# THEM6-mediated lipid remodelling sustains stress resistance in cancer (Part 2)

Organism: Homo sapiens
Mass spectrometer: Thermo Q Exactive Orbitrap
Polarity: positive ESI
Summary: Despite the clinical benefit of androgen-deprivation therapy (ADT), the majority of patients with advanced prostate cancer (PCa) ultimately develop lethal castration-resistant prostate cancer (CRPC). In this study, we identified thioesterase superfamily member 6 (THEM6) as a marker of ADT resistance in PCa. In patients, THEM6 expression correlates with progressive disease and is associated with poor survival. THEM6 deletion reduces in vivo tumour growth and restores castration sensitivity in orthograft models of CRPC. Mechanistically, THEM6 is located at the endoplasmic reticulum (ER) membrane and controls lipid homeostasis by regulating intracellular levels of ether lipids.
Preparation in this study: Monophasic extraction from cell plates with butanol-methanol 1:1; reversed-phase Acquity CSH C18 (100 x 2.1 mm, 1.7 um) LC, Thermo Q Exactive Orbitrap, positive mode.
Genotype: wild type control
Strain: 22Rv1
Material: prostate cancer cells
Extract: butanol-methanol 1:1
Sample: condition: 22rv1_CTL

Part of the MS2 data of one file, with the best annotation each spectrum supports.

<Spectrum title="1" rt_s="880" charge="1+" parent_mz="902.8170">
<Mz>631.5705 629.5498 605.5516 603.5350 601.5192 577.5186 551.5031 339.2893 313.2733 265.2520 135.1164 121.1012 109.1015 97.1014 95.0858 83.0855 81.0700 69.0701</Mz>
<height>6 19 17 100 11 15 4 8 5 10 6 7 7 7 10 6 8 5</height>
<assignment>"" "C41H73O4+" "C39H73O4+" "C39H71O4+" "C39H69O4+" "C37H69O4+" "C35H67O4+" "C21H39O3+" "C19H37O3+" "C18H33O+" "C10H15+" "C9H13+" "C8H13+" "C7H13+" "C7H11+" "C6H11+" "C6H9+" "C5H9+"</assignment>
</Spectrum>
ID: Level 3: TG 54:3 | C57H104O6 | [M+NH4]+.

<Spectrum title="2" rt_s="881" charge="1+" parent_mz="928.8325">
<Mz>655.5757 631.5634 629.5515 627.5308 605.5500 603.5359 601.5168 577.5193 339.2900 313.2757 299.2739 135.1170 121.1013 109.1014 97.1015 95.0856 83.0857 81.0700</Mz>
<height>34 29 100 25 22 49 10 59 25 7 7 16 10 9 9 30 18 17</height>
<assignment>"" "" "C41H73O4+" "" "C39H73O4+" "C39H71O4+" "C39H69O4+" "C37H69O4+" "C21H39O3+" "" "C22H35+" "C10H15+" "C9H13+" "C8H13+" "C7H13+" "C7H11+" "C6H11+" "C6H9+"</assignment>
</Spectrum>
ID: Ion formula C59H110NO6+; adduct and structure open. Likely class: Glycerolipids.

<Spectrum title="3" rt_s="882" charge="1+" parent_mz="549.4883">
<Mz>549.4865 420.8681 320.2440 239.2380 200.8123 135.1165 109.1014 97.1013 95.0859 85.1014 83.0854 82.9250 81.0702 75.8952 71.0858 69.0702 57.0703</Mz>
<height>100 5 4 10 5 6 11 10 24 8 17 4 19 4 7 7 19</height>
<assignment>"C35H65O4+ (precursor)" "" "" "C16H31O+" "" "C10H15+" "C8H13+" "C7H13+" "C7H11+" "C6H13+" "C6H11+" "" "C6H9+" "" "C5H11+" "C5H9+" "C4H9+"</assignment>
</Spectrum>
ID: Ion formula C35H65O4+; adduct and structure open.

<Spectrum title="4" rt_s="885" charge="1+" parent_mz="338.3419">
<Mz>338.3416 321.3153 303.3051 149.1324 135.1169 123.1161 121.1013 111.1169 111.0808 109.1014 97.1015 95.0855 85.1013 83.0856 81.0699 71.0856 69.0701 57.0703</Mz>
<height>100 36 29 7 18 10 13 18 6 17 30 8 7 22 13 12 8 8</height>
<assignment>"C22H44NO+ (precursor)" "C22H41O+ (loss of NH3)" "C22H39+ (loss of H2O + NH3)" "C11H17+ (loss of C11H27NO)" "C10H15+" "C9H15+" "C9H13+" "C8H15+" "C7H11O+" "C8H13+" "C7H13+" "C7H11+" "C6H13+" "C6H11+" "C6H9+" "C5H11+" "C5H9+" "C4H9+"</assignment>
</Spectrum>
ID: C22H44NO+; most likely C22H43NO as [M+H]+. No structure assigned. Likely class: Fatty Acyls.

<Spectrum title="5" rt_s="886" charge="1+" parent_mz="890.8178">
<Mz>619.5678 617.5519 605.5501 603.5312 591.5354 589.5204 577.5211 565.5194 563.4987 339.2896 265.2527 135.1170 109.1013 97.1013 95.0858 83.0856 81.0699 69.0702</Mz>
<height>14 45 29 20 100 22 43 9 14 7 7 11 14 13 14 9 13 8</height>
<assignment>"C40H75O4+" "C40H73O4+" "C39H73O4+" "" "C38H71O4+" "C38H69O4+" "C37H69O4+" "C36H69O4+" "" "C21H39O3+" "C18H33O+" "C10H15+" "C8H13+" "C7H13+" "C7H11+" "C6H11+" "C6H9+" "C5H9+"</assignment>
</Spectrum>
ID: triacylglycerol; TG 53:2; C56H104O6; [M+NH4]+. Sum composition; the individual chains are not resolved.

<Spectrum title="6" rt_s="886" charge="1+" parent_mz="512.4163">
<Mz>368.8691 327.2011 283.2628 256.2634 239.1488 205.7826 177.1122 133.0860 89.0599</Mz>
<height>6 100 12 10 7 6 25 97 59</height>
<assignment>"" "C14H31O8+ (loss of C12H27N)" "" "C16H34NO+" "C10H23O6+" "" "C8H17O4+" "C6H13O3+" "C4H9O2+"</assignment>
</Spectrum>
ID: C26H58NO8+; most likely C26H54O8 as [M+NH4]+. No structure assigned. Likely class: Organooxygen compounds.
Candidates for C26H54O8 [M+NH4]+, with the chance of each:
Dodecylheptaglycol, CCCCCCCCCCCCOCCOCCOCCOCCOCCOCCOCCO 0.30
CCCCCCCCCCC(C)OCCOCCOCCOCCOCCOCCOCCO (in silico) 0.05
none of these 0.65

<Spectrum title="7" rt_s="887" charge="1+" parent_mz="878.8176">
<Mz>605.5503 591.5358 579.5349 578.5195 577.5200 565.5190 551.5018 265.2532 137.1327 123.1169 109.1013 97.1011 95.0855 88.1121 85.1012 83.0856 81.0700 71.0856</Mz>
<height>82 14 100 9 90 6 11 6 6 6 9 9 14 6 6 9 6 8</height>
<assignment>"C39H73O4+" "C38H71O4+" "C37H71O4+" "" "C37H69O4+" "C36H69O4+" "C35H67O4+" "C18H33O+" "C10H17+" "C9H15+" "C8H13+" "C7H13+" "C7H11+" "C5H14N+" "C6H13+" "C6H11+" "C6H9+" "C5H11+"</assignment>
</Spectrum>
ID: Level 3: TG 52:1 | C55H104O6 | [M+NH4]+. Sum composition; the individual chains are not resolved.

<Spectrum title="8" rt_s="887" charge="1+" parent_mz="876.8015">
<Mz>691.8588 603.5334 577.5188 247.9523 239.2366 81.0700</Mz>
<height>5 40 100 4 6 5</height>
<assignment>"" "C39H71O4+" "C37H69O4+" "" "C16H31O+" "C6H9+"</assignment>
</Spectrum>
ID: [M+NH4]+ of TG 52:2, C55H102O6 (rule-based lipid annotation).

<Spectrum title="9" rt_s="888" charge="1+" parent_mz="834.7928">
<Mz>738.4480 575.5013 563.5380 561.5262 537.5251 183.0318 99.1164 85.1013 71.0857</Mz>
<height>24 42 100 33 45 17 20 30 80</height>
<assignment>"" "" "C37H71O3+" "C37H69O3+" "C35H69O3+" "" "C7H15+" "C6H13+" "C5H11+"</assignment>
</Spectrum>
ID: C53H104NO5+; most likely C53H100O5 as [M+NH4]+. No structure assigned. Likely class: Glycerolipids.

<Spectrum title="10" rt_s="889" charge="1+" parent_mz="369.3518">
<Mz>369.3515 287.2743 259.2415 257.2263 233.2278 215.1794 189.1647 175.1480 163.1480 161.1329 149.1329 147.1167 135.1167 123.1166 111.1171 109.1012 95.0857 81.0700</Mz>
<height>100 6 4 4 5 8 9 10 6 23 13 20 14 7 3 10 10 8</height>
<assignment>"C27H45+ (precursor)" "C21H35+ (loss of C6H10)" "C19H31+ (loss of C8H14)" "C19H29+ (loss of C8H16)" "" "C16H23+ (loss of C11H22)" "C14H21+ (loss of C13H24)" "C13H19+ (loss of C14H26)" "C12H19+" "C12H17+" "C11H17+" "C11H15+" "C10H15+" "C9H15+" "C8H15+" "C8H13+" "C7H11+" "C6H9+"</assignment>
</Spectrum>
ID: Ion formula C27H45+; adduct and structure open. Likely class: Steroids and steroid derivatives.

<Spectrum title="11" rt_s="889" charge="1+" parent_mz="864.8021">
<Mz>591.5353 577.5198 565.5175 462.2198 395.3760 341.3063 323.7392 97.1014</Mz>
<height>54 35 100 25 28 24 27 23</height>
<assignment>"C38H71O4+" "C37H69O4+" "C36H69O4+" "" "" "C21H41O3+" "" "C7H13+"</assignment>
</Spectrum>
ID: Ion formula C54H106NO6+; adduct and structure open. Likely class: Glycerolipids.

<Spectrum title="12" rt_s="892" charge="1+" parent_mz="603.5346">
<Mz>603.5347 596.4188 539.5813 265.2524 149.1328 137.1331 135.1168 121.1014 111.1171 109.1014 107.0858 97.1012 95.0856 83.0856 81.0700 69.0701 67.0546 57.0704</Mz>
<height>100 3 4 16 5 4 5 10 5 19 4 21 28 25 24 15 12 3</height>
<assignment>"C39H71O4+ (precursor)" "" "" "C18H33O+" "C11H17+" "C10H17+" "C10H15+" "C9H13+" "C8H15+" "C8H13+" "C8H11+" "C7H13+" "C7H11+" "C6H11+" "C6H9+" "C5H9+" "C5H7+" "C4H9+"</assignment>
</Spectrum>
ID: Ion formula C39H71O4+; adduct and structure open. Likely class: Glycerolipids.

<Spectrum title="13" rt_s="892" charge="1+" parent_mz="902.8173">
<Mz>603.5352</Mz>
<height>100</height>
<assignment>"C39H71O4+"</assignment>
</Spectrum>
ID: [M+NH4]+ of TG 54:3, C57H104O6 (rule-based lipid annotation).

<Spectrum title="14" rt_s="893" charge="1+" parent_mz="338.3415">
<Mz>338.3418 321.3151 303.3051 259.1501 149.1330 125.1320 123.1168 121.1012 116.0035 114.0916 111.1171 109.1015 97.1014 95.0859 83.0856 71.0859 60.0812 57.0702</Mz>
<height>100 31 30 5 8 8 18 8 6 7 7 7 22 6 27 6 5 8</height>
<assignment>"C22H44NO+ (precursor)" "C22H41O+ (loss of NH3)" "C22H39+ (loss of H2O + NH3)" "" "C11H17+ (loss of C11H27NO)" "C9H17+" "C9H15+" "C9H13+" "" "C6H12NO+" "C8H15+" "C8H13+" "C7H13+" "C7H11+" "C6H11+" "C5H11+" "C3H10N+" "C4H9+"</assignment>
</Spectrum>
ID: Lipid FA 22:1 amide (C22H43NO, [M+H]+); chains and positions are not fixed.

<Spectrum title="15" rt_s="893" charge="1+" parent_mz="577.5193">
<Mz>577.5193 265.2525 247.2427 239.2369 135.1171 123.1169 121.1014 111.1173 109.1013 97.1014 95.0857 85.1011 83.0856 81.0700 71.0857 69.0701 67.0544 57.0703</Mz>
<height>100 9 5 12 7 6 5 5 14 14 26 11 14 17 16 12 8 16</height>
<assignment>"C37H69O4+ (precursor)" "C18H33O+" "C18H31+" "C16H31O+" "C10H15+" "C9H15+" "C9H13+" "C8H15+" "C8H13+" "C7H13+" "C7H11+" "C6H13+" "C6H11+" "C6H9+" "C5H11+" "C5H9+" "C5H7+" "C4H9+"</assignment>
</Spectrum>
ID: Ion formula C37H69O4+; adduct and structure open. Likely class: Glycerolipids.

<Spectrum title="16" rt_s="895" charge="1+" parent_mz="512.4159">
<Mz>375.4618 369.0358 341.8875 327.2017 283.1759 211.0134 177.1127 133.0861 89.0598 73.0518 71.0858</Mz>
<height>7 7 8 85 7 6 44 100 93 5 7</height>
<assignment>"" "" "" "C14H31O8+ (loss of C12H27N)" "C12H27O7+" "" "C8H17O4+" "C6H13O3+" "C4H9O2+" "" "C5H11+"</assignment>
</Spectrum>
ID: C26H58NO8+; most likely C26H54O8 as [M+NH4]+. No structure assigned. Likely class: Organooxygen compounds.
Candidates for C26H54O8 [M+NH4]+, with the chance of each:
Dodecylheptaglycol, CCCCCCCCCCCCOCCOCCOCCOCCOCCOCCOCCO 0.30
CCCCCCCCCCC(C)OCCOCCOCCOCCOCCOCCOCCO (in silico) 0.05
none of these 0.65

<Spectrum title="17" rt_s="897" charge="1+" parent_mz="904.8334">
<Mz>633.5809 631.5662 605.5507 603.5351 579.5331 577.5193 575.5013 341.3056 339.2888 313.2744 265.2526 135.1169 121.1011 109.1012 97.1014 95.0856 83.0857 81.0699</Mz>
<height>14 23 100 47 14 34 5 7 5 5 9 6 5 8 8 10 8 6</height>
<assignment>"C41H77O4+" "C41H75O4+" "C39H73O4+" "C39H71O4+" "C37H71O4+" "C37H69O4+" "C37H67O4+" "C21H41O3+" "C21H39O3+" "C19H37O3+" "C18H33O+" "C10H15+" "C9H13+" "C8H13+" "C7H13+" "C7H11+" "C6H11+" "C6H9+"</assignment>
</Spectrum>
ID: [M+NH4]+ of TG 54:2, C57H106O6 (rule-based lipid annotation).

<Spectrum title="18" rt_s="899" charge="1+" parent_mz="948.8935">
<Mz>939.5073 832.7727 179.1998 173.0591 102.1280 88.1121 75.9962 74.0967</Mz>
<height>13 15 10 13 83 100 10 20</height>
<assignment>"" "C53H102NO5+ (loss of C7H16O)" "" "C11H9O2+" "" "" "" ""</assignment>
</Spectrum>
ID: Ion formula C60H118NO6+; adduct and structure open.

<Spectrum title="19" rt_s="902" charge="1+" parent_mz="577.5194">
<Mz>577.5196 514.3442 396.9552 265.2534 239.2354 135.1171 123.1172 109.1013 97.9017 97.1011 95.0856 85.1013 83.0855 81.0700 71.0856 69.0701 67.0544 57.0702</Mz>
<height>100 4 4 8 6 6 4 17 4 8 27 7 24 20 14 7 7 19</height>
<assignment>"C37H69O4+ (precursor)" "" "" "C18H33O+" "" "C10H15+" "C9H15+" "C8H13+" "" "C7H13+" "C7H11+" "C6H13+" "C6H11+" "C6H9+" "C5H11+" "C5H9+" "C5H7+" "C4H9+"</assignment>
</Spectrum>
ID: Ion formula C37H69O4+; adduct and structure open. Likely class: Glycerolipids.

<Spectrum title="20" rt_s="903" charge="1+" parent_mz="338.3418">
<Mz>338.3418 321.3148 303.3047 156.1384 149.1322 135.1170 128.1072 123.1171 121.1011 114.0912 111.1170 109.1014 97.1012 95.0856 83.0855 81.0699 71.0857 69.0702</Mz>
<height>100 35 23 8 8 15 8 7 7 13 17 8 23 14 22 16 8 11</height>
<assignment>"C22H44NO+ (precursor)" "C22H41O+ (loss of NH3)" "C22H39+ (loss of H2O + NH3)" "C9H18NO+ (loss of C13H26)" "C11H17+ (loss of C11H27NO)" "C10H15+" "C7H14NO+" "C9H15+" "C9H13+" "C6H12NO+" "C8H15+" "C8H13+" "C7H13+" "C7H11+" "C6H11+" "C6H9+" "C5H11+" "C5H9+"</assignment>
</Spectrum>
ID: C22H43NO, seen as [M+H]+: FA 22:1 amide.

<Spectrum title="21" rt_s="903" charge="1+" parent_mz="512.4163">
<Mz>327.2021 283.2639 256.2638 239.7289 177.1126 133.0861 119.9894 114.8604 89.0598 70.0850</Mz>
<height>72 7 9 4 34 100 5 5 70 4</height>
<assignment>"C14H31O8+ (loss of C12H27N)" "" "C16H34NO+" "" "C8H17O4+" "C6H13O3+" "" "" "C4H9O2+" ""</assignment>
</Spectrum>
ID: C26H58NO8+; most likely C26H54O8 as [M+NH4]+. No structure assigned. Likely class: Organooxygen compounds.
Candidates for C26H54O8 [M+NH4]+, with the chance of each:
Dodecylheptaglycol, CCCCCCCCCCCCOCCOCCOCCOCCOCCOCCOCCO 0.30
CCCCCCCCCCC(C)OCCOCCOCCOCCOCCOCCOCCO (in silico) 0.05
none of these 0.65

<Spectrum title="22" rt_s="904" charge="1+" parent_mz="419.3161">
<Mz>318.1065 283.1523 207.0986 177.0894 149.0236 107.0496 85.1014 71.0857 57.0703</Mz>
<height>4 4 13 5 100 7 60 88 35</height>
<assignment>"" "" "" "" "C8H5O3+" "C7H7O+" "C6H13+" "C5H11+" "C4H9+"</assignment>
</Spectrum>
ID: Level 4: C26H43O4+.

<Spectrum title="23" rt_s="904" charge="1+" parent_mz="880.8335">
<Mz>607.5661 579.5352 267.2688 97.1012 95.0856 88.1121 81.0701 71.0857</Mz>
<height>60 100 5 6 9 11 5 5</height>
<assignment>"C39H75O4+" "C37H71O4+" "C18H35O+" "C7H13+" "C7H11+" "" "C6H9+" "C5H11+"</assignment>
</Spectrum>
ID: Ion formula C55H110NO6+; adduct and structure open. Likely class: Glycerolipids.

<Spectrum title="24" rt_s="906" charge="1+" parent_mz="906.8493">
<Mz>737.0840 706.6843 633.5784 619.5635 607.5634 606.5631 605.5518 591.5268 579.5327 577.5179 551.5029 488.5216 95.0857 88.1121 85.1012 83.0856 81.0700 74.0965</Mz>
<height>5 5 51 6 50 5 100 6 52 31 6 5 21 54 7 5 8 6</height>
<assignment>"" "" "" "" "" "" "C39H73O4+" "" "C37H71O4+" "C37H69O4+" "C35H67O4+" "C34H66N+" "C7H11+" "" "C6H13+" "C6H11+" "C6H9+" ""</assignment>
</Spectrum>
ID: Ion formula C57H112NO6+; adduct and structure open.

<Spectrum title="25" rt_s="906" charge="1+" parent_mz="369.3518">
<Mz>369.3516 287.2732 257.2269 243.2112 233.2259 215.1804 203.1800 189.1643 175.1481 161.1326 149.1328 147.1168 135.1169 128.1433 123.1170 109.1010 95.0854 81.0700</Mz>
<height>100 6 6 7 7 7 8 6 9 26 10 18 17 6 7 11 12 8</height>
<assignment>"C27H45+ (precursor)" "C21H35+ (loss of C6H10)" "C19H29+ (loss of C8H16)" "C18H27+ (loss of C9H18)" "C17H29+ (loss of C10H16)" "C16H23+ (loss of C11H22)" "C15H23+ (loss of C12H22)" "C14H21+ (loss of C13H24)" "C13H19+ (loss of C14H26)" "C12H17+" "C11H17+" "C11H15+" "C10H15+" "" "C9H15+" "C8H13+" "C7H11+" "C6H9+"</assignment>
</Spectrum>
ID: Ion formula C27H45+; adduct and structure open.

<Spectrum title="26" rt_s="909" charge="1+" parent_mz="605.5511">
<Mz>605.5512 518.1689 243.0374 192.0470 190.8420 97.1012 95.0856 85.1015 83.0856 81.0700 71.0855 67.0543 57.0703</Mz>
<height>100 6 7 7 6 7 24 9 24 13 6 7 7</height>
<assignment>"C39H73O4+ (precursor)" "" "" "" "" "C7H13+" "C7H11+" "C6H13+" "C6H11+" "C6H9+" "C5H11+" "C5H7+" "C4H9+"</assignment>
</Spectrum>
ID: Ion formula C39H73O4+; adduct and structure open. Likely class: Glycerolipids.

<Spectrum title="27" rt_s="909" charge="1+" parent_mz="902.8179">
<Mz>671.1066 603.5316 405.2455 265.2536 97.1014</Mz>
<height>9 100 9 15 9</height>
<assignment>"" "" "" "C18H33O+" "C7H13+"</assignment>
</Spectrum>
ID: [M+NH4]+ of TG 54:3, C57H104O6 (rule-based lipid annotation).

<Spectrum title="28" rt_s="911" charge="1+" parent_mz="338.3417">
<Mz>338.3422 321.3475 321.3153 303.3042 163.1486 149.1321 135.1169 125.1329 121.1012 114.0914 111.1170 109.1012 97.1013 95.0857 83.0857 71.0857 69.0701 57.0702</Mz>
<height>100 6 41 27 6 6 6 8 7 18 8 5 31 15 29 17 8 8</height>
<assignment>"C22H44NO+ (precursor)" "" "C22H41O+ (loss of NH3)" "C22H39+ (loss of H2O + NH3)" "C12H19+ (loss of C10H25NO)" "C11H17+ (loss of C11H27NO)" "C10H15+" "C9H17+" "C9H13+" "C6H12NO+" "C8H15+" "C8H13+" "C7H13+" "C7H11+" "C6H11+" "C5H11+" "C5H9+" "C4H9+"</assignment>
</Spectrum>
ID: C22H44NO+; most likely C22H43NO as [M+H]+. No structure assigned. Likely class: Fatty Acyls.

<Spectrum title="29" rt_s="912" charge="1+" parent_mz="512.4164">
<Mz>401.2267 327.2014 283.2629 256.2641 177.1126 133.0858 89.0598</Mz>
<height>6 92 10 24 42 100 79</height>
<assignment>"" "C14H31O8+ (loss of C12H27N)" "" "C16H34NO+" "C8H17O4+" "C6H13O3+" "C4H9O2+"</assignment>
</Spectrum>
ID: Ion formula C26H58NO8+; adduct and structure open. Likely class: Organooxygen compounds.
